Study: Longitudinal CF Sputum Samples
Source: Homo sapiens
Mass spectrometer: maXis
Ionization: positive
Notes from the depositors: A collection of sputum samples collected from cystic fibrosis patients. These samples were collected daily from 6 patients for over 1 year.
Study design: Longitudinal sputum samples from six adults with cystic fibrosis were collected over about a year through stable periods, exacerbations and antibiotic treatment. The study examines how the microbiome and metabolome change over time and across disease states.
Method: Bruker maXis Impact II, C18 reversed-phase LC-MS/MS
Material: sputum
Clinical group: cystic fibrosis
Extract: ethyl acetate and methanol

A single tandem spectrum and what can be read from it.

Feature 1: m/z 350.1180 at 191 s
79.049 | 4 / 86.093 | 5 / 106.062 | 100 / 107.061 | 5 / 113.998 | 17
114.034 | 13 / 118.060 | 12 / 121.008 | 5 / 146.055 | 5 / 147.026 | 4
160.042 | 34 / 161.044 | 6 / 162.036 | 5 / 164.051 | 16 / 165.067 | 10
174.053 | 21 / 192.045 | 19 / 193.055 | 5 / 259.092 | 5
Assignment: Level 2: Ampicillin | C16H19N3O4S | [M+H]+ | CC1(C)SC2C(N=C(O)C(N)c3ccccc3)C(=O)N2C1C(=O)O No standard was run, so an isomer is possible. Compound class: Organoheterocyclic compounds / Lactams.
Fragment ions: 118.060 C3H8N3O2+ | 147.026 C9H7S+ | 160.042 C6H10NO2S+
